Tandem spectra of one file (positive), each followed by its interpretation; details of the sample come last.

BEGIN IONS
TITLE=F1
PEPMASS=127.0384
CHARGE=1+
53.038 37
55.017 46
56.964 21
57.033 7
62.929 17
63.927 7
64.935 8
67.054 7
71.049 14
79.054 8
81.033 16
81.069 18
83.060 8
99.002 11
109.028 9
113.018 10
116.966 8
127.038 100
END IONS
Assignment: Ion formula C6H7O3+; adduct and structure open. Retention time: 17.3 min.
Assigned peaks: 127.038: C6H7O3+ precursor; 109.028: C6H5O2+ (loss of H2O); 81.033: C5H5O+ (loss of CH2O2); 71.049: C4H7O+ (loss of C2O2); 57.033: C3H5O+ (loss of C3H2O2); 55.017: C3H3O+ (loss of C3H4O2); 53.038: C4H5+ (loss of C2H2O3)

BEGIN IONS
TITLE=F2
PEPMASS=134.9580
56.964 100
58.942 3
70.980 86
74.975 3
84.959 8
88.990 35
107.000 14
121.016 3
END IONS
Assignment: No annotation. Retention time: 17.5 min.

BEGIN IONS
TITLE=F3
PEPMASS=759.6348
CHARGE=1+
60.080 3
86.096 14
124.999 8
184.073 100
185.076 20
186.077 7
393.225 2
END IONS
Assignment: Fragments are those of a sphingomyelin. Mass fits SM 38:1;O2, C43H87N2O6P, as [M+H]+. Retention time: 17.5 min.
Assigned peaks: 184.073: C5H15NO4P+; 124.999: C2H6O4P+; 86.096: C5H12N+

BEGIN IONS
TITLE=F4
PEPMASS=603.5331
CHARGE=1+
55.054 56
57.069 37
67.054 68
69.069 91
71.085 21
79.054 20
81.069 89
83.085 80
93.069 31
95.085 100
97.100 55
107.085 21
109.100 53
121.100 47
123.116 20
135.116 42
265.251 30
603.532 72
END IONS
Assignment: Ion formula C39H71O4+; adduct and structure open. Retention time: 17.4 min.
Assigned peaks: 603.532: C39H71O4+ precursor; 265.251: C18H33O+; 135.116: C10H15+; 123.116: C9H15+; 121.100: C9H13+; 109.100: C8H13+; 107.085: C8H11+; 97.100: C7H13+; 95.085: C7H11+; 93.069: C7H9+; 83.085: C6H11+; 81.069: C6H9+; 79.054: C6H7+; 71.085: C5H11+; 69.069: C5H9+; 67.054: C5H7+; 57.069: C4H9+; 55.054: C4H7+

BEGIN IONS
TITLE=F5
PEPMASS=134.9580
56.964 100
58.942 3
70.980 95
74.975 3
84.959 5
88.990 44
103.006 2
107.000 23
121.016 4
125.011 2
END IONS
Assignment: Not annotated. Retention time: 17.3 min.

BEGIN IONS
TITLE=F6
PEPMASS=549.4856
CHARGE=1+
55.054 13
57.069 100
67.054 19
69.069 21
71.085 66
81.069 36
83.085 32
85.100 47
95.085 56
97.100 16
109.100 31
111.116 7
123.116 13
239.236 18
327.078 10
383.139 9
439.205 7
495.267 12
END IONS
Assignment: Ion formula C35H65O4+; adduct and structure open. Retention time: 17.5 min.
Assigned peaks: 239.236: C16H31O+; 123.116: C9H15+; 111.116: C8H15+; 109.100: C8H13+; 97.100: C7H13+; 95.085: C7H11+; 85.100: C6H13+; 83.085: C6H11+; 81.069: C6H9+; 71.085: C5H11+; 69.069: C5H9+; 67.054: C5H7+; 57.069: C4H9+; 55.054: C4H7+

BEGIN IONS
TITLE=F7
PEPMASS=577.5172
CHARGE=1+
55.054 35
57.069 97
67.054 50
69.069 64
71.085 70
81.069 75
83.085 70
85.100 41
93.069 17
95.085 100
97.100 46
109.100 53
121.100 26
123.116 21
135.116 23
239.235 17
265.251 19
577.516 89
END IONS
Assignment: Ion formula C37H69O4+; adduct and structure open. Retention time: 17.3 min.
Assigned peaks: 577.516: C37H69O4+ precursor; 265.251: C18H33O+; 239.235: C16H31O+; 135.116: C10H15+; 123.116: C9H15+; 121.100: C9H13+; 109.100: C8H13+; 97.100: C7H13+; 95.085: C7H11+; 93.069: C7H9+; 85.100: C6H13+; 83.085: C6H11+; 81.069: C6H9+; 71.085: C5H11+; 69.069: C5H9+; 67.054: C5H7+; 57.069: C4H9+; 55.054: C4H7+

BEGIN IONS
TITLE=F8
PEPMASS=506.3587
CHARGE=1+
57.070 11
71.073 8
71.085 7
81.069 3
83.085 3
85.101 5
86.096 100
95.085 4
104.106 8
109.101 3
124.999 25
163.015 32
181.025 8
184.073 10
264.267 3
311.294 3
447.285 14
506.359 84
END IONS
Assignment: Ion formula C26H53NO6P+; adduct and structure open. Retention time: 17.4 min.
Assigned peaks: 506.359: C26H53NO6P+ precursor; 184.073: C5H15NO4P+; 181.025: C5H10O5P+; 163.015: C5H8O4P+; 124.999: C2H6O4P+; 104.106: C5H14NO+; 95.085: C7H11+; 86.096: C5H12N+; 85.101: C6H13+; 71.085: C5H11+; 57.070: C4H9+

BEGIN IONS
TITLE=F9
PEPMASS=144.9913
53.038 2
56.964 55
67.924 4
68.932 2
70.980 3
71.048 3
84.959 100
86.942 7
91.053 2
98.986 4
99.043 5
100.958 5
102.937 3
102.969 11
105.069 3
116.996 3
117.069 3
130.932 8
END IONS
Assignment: Unknown. Retention time: 17.4 min.

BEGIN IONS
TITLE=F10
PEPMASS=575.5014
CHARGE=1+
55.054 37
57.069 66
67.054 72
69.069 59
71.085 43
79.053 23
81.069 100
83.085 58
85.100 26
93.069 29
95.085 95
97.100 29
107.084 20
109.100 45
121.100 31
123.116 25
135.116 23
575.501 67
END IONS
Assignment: Ion formula C37H67O4+; adduct and structure open. Retention time: 17.5 min.
Assigned peaks: 575.501: C37H67O4+ precursor; 135.116: C10H15+; 123.116: C9H15+; 121.100: C9H13+; 109.100: C8H13+; 107.084: C8H11+; 97.100: C7H13+; 95.085: C7H11+; 93.069: C7H9+; 85.100: C6H13+; 83.085: C6H11+; 81.069: C6H9+; 79.053: C6H7+; 71.085: C5H11+; 69.069: C5H9+; 67.054: C5H7+; 57.069: C4H9+; 55.054: C4H7+

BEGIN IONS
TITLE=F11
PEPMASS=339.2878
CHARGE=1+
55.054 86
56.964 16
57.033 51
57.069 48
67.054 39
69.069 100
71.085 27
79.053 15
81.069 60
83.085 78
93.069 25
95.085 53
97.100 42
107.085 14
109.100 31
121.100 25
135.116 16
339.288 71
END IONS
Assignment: C21H39O3+; most likely C21H40O4 as [M+H-H2O]+. No structure assigned. Retention time: 17.5 min.
Assigned peaks: 339.288: C21H39O3+ precursor; 135.116: C10H15+; 121.100: C9H13+; 109.100: C8H13+; 107.085: C8H11+; 97.100: C7H13+; 95.085: C7H11+; 93.069: C7H9+; 83.085: C6H11+; 81.069: C6H9+; 79.053: C6H7+; 71.085: C5H11+; 69.069: C5H9+; 67.054: C5H7+; 57.069: C4H9+; 57.033: C3H5O+; 55.054: C4H7+

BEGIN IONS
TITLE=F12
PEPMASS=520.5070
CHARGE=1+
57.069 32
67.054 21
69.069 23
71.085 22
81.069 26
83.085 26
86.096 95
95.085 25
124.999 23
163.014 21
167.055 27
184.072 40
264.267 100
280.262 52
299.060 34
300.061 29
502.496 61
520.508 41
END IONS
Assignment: [M+H-H2O]+ of Cer 18:1;O2/16:0, C34H67NO3 (rule-based lipid annotation). Retention time: 17.5 min.
Assigned peaks: 520.508: C34H66NO2+ precursor; 502.496: C34H64NO+ (loss of H2O); 264.267: C18H34N+; 95.085: C7H11+; 83.085: C6H11+; 81.069: C6H9+; 71.085: C5H11+; 69.069: C5H9+; 67.054: C5H7+; 57.069: C4H9+

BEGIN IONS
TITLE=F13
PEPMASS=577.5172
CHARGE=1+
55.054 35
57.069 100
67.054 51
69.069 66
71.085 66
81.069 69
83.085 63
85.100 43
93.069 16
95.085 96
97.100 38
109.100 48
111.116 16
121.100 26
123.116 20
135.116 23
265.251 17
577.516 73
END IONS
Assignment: Ion formula C37H69O4+; adduct and structure open. Class: Glycerolipids. Retention time: 17.5 min.
Assigned peaks: 577.516: C37H69O4+ precursor; 265.251: C18H33O+; 135.116: C10H15+; 123.116: C9H15+; 121.100: C9H13+; 111.116: C8H15+; 109.100: C8H13+; 97.100: C7H13+; 95.085: C7H11+; 93.069: C7H9+; 85.100: C6H13+; 83.085: C6H11+; 81.069: C6H9+; 71.085: C5H11+; 69.069: C5H9+; 67.054: C5H7+; 57.069: C4H9+; 55.054: C4H7+

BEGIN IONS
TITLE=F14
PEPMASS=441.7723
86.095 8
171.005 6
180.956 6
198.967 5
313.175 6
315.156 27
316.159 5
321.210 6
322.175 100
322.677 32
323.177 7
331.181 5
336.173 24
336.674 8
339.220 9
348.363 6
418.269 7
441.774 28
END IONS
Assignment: Unassigned. Retention time: 17.4 min.

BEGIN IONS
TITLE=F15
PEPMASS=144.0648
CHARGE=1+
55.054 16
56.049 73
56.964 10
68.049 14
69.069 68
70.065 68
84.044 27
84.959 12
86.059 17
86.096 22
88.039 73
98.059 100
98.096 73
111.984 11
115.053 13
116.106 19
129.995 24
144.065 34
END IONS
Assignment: Ion formula C6H10NO3+; adduct and structure open. Retention time: 17.5 min.
Assigned peaks: 144.065: C6H10NO3+ precursor; 98.059: C5H8NO+ (loss of CH2O2); 88.039: C3H6NO2+ (loss of C3H4O); 86.059: C4H8NO+ (loss of C2H2O2); 84.044: C4H6NO+ (loss of C2H4O2); 70.065: C4H8N+ (loss of C2H2O3); 69.069: C5H9+ (loss of CHNO3); 68.049: C4H6N+ (loss of C2H4O3); 56.049: C3H6N+ (loss of C3H4O3); 55.054: C4H7+ (loss of C2H3NO3)

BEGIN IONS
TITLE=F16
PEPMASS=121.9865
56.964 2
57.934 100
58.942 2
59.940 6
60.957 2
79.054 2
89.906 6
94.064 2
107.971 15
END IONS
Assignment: No confident match or formula. Retention time: 17.5 min.

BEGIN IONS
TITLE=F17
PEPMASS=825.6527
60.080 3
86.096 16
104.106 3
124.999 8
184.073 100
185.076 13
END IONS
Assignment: Unassigned. Retention time: 17.5 min.

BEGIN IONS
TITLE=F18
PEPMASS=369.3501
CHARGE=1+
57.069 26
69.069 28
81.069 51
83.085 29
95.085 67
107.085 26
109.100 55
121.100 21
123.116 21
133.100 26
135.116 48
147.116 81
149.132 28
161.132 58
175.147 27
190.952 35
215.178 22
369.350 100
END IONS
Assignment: Ion formula C27H45+; adduct and structure open. Retention time: 17.5 min.
Assigned peaks: 369.350: C27H45+ precursor; 215.178: C16H23+; 175.147: C13H19+; 161.132: C12H17+; 149.132: C11H17+; 147.116: C11H15+; 135.116: C10H15+; 133.100: C10H13+; 123.116: C9H15+; 121.100: C9H13+; 109.100: C8H13+; 107.085: C8H11+; 95.085: C7H11+; 83.085: C6H11+; 81.069: C6H9+; 69.069: C5H9+; 57.069: C4H9+

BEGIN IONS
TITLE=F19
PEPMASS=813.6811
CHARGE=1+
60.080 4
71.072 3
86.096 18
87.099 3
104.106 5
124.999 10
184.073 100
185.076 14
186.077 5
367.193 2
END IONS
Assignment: Fragments are those of a sphingomyelin. Mass fits SM 42:2;O2, C47H93N2O6P, as [M+H]+. Retention time: 17.5 min.
Assigned peaks: 184.073: C5H15NO4P+; 124.999: C2H6O4P+; 104.106: C5H14NO+; 86.096: C5H12N+

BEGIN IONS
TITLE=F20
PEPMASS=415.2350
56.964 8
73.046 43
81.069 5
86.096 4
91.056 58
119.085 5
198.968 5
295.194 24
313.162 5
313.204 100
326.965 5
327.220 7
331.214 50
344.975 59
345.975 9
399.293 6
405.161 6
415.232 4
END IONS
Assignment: No annotation. Retention time: 17.5 min.

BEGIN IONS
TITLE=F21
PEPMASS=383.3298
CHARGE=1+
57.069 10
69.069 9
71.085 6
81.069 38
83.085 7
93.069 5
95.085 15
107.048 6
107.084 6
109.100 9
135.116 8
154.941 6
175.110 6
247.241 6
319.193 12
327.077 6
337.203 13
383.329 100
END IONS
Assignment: Ion formula C27H43O+; adduct and structure open. Class: Steroids and steroid derivatives. Retention time: 17.5 min.
Chance of each structure for C27H42O [M+H]+: 3,5-cholestadien-7-one, CC(C)CCCC(C)C1CCC2C3C(=O)C=C4C=CCCC4(C)C3CCC12C: 0.07; CC(C)CCCC(C)C1CCC2C3C=CC4=CC(O)C=CC4(C)C3CCC12C: 0.07; CC(C)CCCC(C)C1CCC2C3C(C=O)=C4C=CCCC4(C)C3CCC12C: 0.03; not listed: 0.83
Assigned peaks: 383.329: C27H43O+ precursor; 247.241: C18H31+; 175.110: C12H15O+; 135.116: C10H15+; 109.100: C8H13+; 107.084: C8H11+; 107.048: C7H7O+; 95.085: C7H11+; 93.069: C7H9+; 83.085: C6H11+; 81.069: C6H9+; 71.085: C5H11+; 69.069: C5H9+; 57.069: C4H9+

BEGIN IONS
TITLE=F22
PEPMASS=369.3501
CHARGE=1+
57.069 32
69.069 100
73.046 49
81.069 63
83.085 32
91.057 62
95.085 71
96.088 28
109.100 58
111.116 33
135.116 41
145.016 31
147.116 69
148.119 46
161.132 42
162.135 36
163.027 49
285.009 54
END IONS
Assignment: Ion formula C27H45+; adduct and structure open. Class: Steroids and steroid derivatives. Retention time: 17.5 min.
Assigned peaks: 161.132: C12H17+; 147.116: C11H15+; 135.116: C10H15+; 111.116: C8H15+; 109.100: C8H13+; 95.085: C7H11+; 83.085: C6H11+; 81.069: C6H9+; 69.069: C5H9+; 57.069: C4H9+

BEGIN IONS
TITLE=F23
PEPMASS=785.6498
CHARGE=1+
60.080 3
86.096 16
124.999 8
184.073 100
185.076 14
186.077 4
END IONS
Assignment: SM 40:2;O2, C45H89N2O6P, [M+H]+; sphingomyelin by its class-specific fragments. Retention time: 17.5 min.
Assigned peaks: 184.073: C5H15NO4P+; 124.999: C2H6O4P+; 86.096: C5H12N+

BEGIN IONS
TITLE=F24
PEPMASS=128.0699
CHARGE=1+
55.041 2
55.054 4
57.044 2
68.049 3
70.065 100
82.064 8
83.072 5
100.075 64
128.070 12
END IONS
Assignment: Ion formula C6H10NO2+; adduct and structure open. Retention time: 17.4 min.
Chance of each structure for C6H9NO2 [M+H]+: 5,6,7,7a-tetrahydro-3H-pyrrolo[1,2-c][1,3]oxazol-1-one, O=C1OCN2CCCC12: 0.21; not listed: 0.79
Assigned peaks: 128.070: C6H10NO2+ precursor; 100.075: C5H10NO+ (loss of CO); 82.064: C5H8N+ (loss of CH2O2); 70.065: C4H8N+ (loss of C2H2O2); 55.054: C4H7+ (loss of C2H3NO2)

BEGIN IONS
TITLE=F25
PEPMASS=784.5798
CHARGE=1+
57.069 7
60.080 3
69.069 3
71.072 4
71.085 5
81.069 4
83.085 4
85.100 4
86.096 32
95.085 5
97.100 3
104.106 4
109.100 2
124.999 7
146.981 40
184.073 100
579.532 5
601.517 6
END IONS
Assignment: Ion formula C42H84NNaO8P+; adduct and structure open. Retention time: 17.5 min.
Assigned peaks: 601.517: C39H69O4+; 146.981: C2H5NaO4P+; 95.085: C7H11+; 86.096: C5H12N+; 71.085: C5H11+; 57.069: C4H9+

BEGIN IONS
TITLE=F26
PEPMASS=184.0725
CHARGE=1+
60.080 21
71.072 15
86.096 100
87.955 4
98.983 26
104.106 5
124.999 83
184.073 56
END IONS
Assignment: Ion formula C5H15NO4P+; adduct and structure open. Retention time: 17.4 min.
Assigned peaks: 184.073: C5H15NO4P+ precursor; 124.999: C2H6O4P+ (loss of C3H9N); 104.106: C5H14NO+ (loss of HPO3); 98.983: H4O4P+ (loss of C5H11N); 86.096: C5H12N+ (loss of H3PO4); 60.080: C3H10N+

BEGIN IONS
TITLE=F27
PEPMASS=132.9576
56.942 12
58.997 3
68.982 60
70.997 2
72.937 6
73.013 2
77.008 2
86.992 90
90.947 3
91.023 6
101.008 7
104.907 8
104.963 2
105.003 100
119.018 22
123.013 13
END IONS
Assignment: Not annotated. Retention time: 17.4 min.

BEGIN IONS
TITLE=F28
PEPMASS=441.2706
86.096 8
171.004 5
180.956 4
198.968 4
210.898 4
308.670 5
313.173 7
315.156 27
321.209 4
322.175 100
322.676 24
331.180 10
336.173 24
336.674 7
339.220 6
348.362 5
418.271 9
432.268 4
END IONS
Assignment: No confident match or formula. Retention time: 17.4 min.

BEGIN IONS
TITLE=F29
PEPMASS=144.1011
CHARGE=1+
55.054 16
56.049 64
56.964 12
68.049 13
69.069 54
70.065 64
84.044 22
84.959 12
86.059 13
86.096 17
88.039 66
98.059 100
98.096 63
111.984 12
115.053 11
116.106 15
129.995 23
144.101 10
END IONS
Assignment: Ion formula C7H14NO2+; adduct and structure open. Possibly formed in the source. Retention time: 17.5 min.
Assigned peaks: 144.101: C7H14NO2+ precursor; 116.106: C6H14NO+ (loss of CO); 98.096: C6H12N+ (loss of CH2O2); 98.059: C5H8NO+ (loss of C2H6O); 88.039: C3H6NO2+ (loss of C4H8); 86.096: C5H12N+ (loss of C2H2O2); 86.059: C4H8NO+ (loss of C3H6O); 84.044: C4H6NO+ (loss of C3H8O); 70.065: C4H8N+ (loss of C3H6O2); 69.069: C5H9+ (loss of C2H5NO2); 68.049: C4H6N+ (loss of C3H8O2); 56.049: C3H6N+ (loss of C4H8O2); 55.054: C4H7+ (loss of C3H7NO2)

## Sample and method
MS platform: Orbitrap Fusion Lumos
Study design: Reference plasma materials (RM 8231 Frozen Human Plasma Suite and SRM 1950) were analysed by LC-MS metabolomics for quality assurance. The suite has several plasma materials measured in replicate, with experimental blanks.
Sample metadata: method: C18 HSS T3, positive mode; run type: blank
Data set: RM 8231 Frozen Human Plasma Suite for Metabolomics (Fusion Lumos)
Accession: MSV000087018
